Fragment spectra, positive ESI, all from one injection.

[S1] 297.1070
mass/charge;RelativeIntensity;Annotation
61.0400;96;
70.0290;16;C3H4NO+
88.0393;56;C3H6NO2+
125.0472;9;
130.0500;23;C5H8NO3+
130.0647;12;
136.0617;7;
140.0705;100;C7H10NO2+
158.0449;28;C6H8NO4+
166.0496;34;C8H8NO3+
177.0416;4;
192.0654;57;C10H10NO3+
196.0609;4;C9H10NO4+
220.0604;47;C11H10NO4+ loss of C2H7NO2
238.0708;22;C11H12NO5+ loss of C2H5NO
Interpretation: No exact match. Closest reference: a known compound, CC(=O)NC(CC(=O)c1ccccc1N)C(=O)O ([M+H]+ 251.1026), shifted by +46.0055 (+CH2O2). Ion C13H17N2O6+, neutral C13H16N2O6. The link is tentative. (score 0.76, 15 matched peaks). Retention 121 s.

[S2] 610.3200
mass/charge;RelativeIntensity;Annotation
56.0055;6;
63.9117;6;
70.0653;99;C4H8N+
86.0602;11;C4H8NO+
127.0865;100;C6H11N2O+
146.8574;6;
155.0817;49;C7H11N2O2+
183.1494;11;C10H19N2O+
189.9902;7;
196.1105;7;
196.9409;6;
211.1440;8;C11H19N2O2+
268.1295;14;
286.1752;11;C13H24N3O4+
321.0648;8;
Interpretation: The ion is C27H44N7O9+. (p = 0.93). Retention 122 s.

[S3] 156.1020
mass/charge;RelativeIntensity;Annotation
69.0702;9;C5H9+ loss of C3H5NO2
72.9374;5;
81.0700;13;C6H9+ loss of C2H5NO2
85.0649;6;C5H9O+ loss of C3H5NO
86.0965;100;C5H12N+ loss of C3H2O2
109.0648;10;C7H9O+ loss of CH5NO
110.0714;17;
113.9636;7;
114.0662;42;
115.0753;7;C6H11O2+ loss of C2H3N
128.1069;22;C7H14NO+ loss of CO
130.0651;17;
139.0754;7;C8H11O2+ loss of NH3
156.1020;10;C8H14NO2+ precursor
Interpretation: The ion is C8H14NO2+. (p = 1.00). Retention 122 s.
Chance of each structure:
N-Acetyl-allo-isoleucine, CCC(C)C(NC(C)=O)C(=O)O as [M+H-H2O]+ 0.12
4-butyl-2-methyl-4H-1,3-oxazol-5-one, CCCCC1N=C(C)OC1=O as [M+H]+ 0.07
N-acetyl-l-leucine, CC(=O)NC(CC(C)C)C(=O)O as [M+H-H2O]+ 0.06
4-[(2S)-butan-2-yl]-2-methyl-4H-1,3-oxazol-5-one, CCC(C)C1N=C(C)OC1=O as [M+H]+ 0.05
2-methyl-4-(2-methylpropyl)-4H-1,3-oxazol-5-one, CC1=NC(CC(C)C)C(=O)O1 as [M+H]+ 0.04
something else 0.66

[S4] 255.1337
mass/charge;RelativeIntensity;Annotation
61.0400;8;
69.0702;6;C5H9+
81.0337;14;C5H5O+
83.0492;5;C5H7O+
84.0809;14;C5H10N+
85.0284;5;C4H5O2+
93.0700;5;C7H9+
96.0554;5;
107.0493;16;C7H7O+
107.0856;9;C8H11+
116.9967;4;
120.0806;35;C8H10N+
123.0553;18;C6H7N2O+
127.0389;5;C6H7O3+
134.0596;5;C8H8NO+
138.0666;5;
146.0603;5;C9H8NO+
148.0760;9;C9H10NO+
152.9735;10;
159.0192;5;
166.0323;13;
166.0857;24;C9H12NO2+ loss of C3H7NO2
167.0865;14;
170.9843;5;
176.0699;25;C10H10NO2+ loss of C2H9NO2
177.0297;24;
188.0707;12;C11H10NO2+ loss of CH9NO2
192.1022;13;C11H14NO2+ loss of CH5NO2
194.0813;9;C10H12NO3+ loss of C2H7NO
194.9960;9;
195.1003;4;
208.0965;17;C11H14NO3+ loss of CH5NO
209.1284;11;C11H17N2O2+ loss of CH2O2
212.1284;5;C11H18NO3+ loss of HNCO
238.1073;86;C12H16NO4+ loss of NH3
255.1342;100;C12H19N2O4+ precursor
Interpretation: The ion is C12H19N2O4+. (p = 0.98). Retention 123 s.

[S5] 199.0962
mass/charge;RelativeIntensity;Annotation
58.0655;67;
70.0655;7;
74.0966;19;
79.0542;19;C6H7+
81.0700;19;C6H9+
85.0284;26;C4H5O2+
91.0541;19;C7H7+
93.0698;54;C7H9+
95.0853;7;C7H11+
107.0490;24;C7H7O+ loss of C3H8O3
107.0854;22;C8H11+ loss of C2H4O4
109.0646;14;C7H9O+ loss of C3H6O3
110.0712;9;
114.0372;10;
116.9969;14;
117.0698;31;C9H9+ loss of CH6O4
121.0647;22;C8H9O+ loss of C2H6O3
121.0758;13;
123.1168;36;
125.0708;9;
125.0961;8;C8H13O+ loss of C2H2O3
128.9504;12;
130.9742;10;
135.0075;26;
135.0804;100;C9H11O+ loss of CH2O2 + H2O
136.0839;7;
145.0648;10;C10H9O+ loss of 3 H2O
146.9611;11;
152.0815;8;
153.0907;19;C9H13O2+ loss of CH2O2
153.1021;7;
160.0281;9;
163.0752;55;C10H11O2+ loss of 2 H2O
163.0869;14;
181.0833;12;
181.0986;15;
Interpretation: C10H15O4+; most likely C10H14O4 as [M+H]+. No structure assigned. (p = 0.94). Retention 125 s.

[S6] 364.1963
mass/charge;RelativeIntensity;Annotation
111.1167;4;C8H15+
129.1272;9;C8H17O+
157.1223;10;C9H17O2+
158.0610;7;C10H8NO+
170.1538;100;C10H20NO+
171.1572;5;
188.1643;38;C10H22NO2+
Interpretation: C16H30NO8+; most likely C16H29NO8 as [M+H]+. No structure assigned. (p = 0.94). Retention 125 s.

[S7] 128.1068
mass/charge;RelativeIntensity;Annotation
69.0701;19;C5H9+ loss of C2H5NO
82.0652;13;C5H8N+ loss of C2H6O
86.0964;100;C5H12N+ loss of C2H2O
100.0756;4;C5H10NO+ loss of C2H4
110.0599;6;
128.1068;11;C7H14NO+ precursor
Interpretation: The ion is C7H14NO+. (p = 1.00). Retention 126 s.
Chance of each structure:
3-Amino-5-methylhexanoic acid, CC(C)CC(N)CC(=O)O as [M+H-H2O]+ 0.24
4-butylazetidin-2-one, CCCCC1CC(=O)N1 as [M+H]+ 0.05
3-Amino-4-methylhexanoic acid, CCC(C)C(N)CC(=O)O as [M+H-H2O]+ 0.04
4-(2-methylpropyl)azetidin-2-one, CC(C)CC1CC(=O)N1 as [M+H]+ 0.03
something else 0.64

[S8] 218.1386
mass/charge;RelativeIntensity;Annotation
69.0701;4;C5H9+
86.0964;100;C5H12N+
87.0440;8;C4H7O2+
132.1018;25;C6H14NO2+ loss of C4H6O2
135.0804;6;C9H11O+ loss of CH9NO3
144.0807;12;
154.1225;4;C9H16NO+ loss of CH2O2 + H2O
163.0751;5;
172.1331;45;C9H18NO2+ loss of CH2O2
176.0704;4;
177.9669;5;
200.1275;5;C10H18NO3+ loss of H2O
201.0659;5;
Interpretation: The ion is C10H20NO4+. (p = 1.00). Retention 126 s.

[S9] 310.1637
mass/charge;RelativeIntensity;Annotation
60.0812;14;C3H10N+
85.0284;100;C4H5O2+
121.0650;5;C8H9O+
149.0596;29;C9H9O2+
251.0913;8;C13H15O5+ loss of C3H9N
310.1635;49;C16H24NO5+ precursor
Interpretation: The ion is C16H24NO5+. Class: Fatty Acyls. (p = 0.94). Retention 127 s.

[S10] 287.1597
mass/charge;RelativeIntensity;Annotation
61.0401;5;
79.0544;5;C6H7+
81.0700;53;C6H9+
83.0605;9;C4H7N2+
84.0444;19;C4H6NO+
85.0287;7;C4H5O2+
95.0854;38;C7H11+
97.0647;5;C6H9O+
99.0804;100;C6H11O+
101.0710;8;C4H9N2O+
102.0550;9;C4H8NO2+
123.0803;16;C8H11O+
125.0597;6;C7H9O2+
129.0657;35;C5H9N2O2+
130.0498;64;C5H8NO3+
141.0909;38;C8H13O2+
147.0762;43;C5H11N2O3+
158.1175;46;C8H16NO2+
187.1115;6;
190.0499;5;
215.1064;4;
242.1382;12;C12H20NO4+ loss of CH3NO
269.1507;9;C13H21N2O4+ loss of H2O
270.1324;11;C13H20NO5+ loss of NH3
287.1608;16;C13H23N2O5+ precursor
Interpretation: C13H23N2O5+; most likely C13H22N2O5 as [M+H]+. No structure assigned. Class: Carboxylic acids and derivatives. (p = 0.96). Retention 128 s.

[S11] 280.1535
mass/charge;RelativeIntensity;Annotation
60.0812;12;C3H10N+ protonated trimethylamine
85.0284;100;C4H5O2+ acylcarnitine marker
91.0541;6;C7H7+ benzyl/tropylium
120.0113;6;
221.0809;9;C12H13O4+ (*CC(CC(=O)O)OC(=O)Cc1ccccc1)
280.1537;40;C15H22NO4+ precursor
Interpretation: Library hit: Phenylacetyl-carnitine; C15H22NO4; [M]+; C[N+](C)(C)CC(CC(=O)O)OC(=O)Cc1ccccc1. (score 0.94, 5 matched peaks). Retention 129 s.

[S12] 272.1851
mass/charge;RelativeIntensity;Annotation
58.0656;100;C3H8N+
81.0700;10;C6H9+
84.0808;9;C5H10N+
115.0389;8;C5H7O3+
123.1168;30;C9H15+
140.1434;11;C9H18N+
272.1852;86;C14H26NO4+ precursor
Interpretation: The ion is C14H26NO4+. (p = 1.00). Retention 130 s.

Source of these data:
Sample origin: Homo sapiens
Acquired on: Q Exactive
Preparation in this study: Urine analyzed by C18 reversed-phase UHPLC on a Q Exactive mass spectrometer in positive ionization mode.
Sample: clinical group: type 1 diabetes; method: C18 RP-UHPLC positive mode, Q Exactive; material: urine
Title: SEED Grants - - Urine
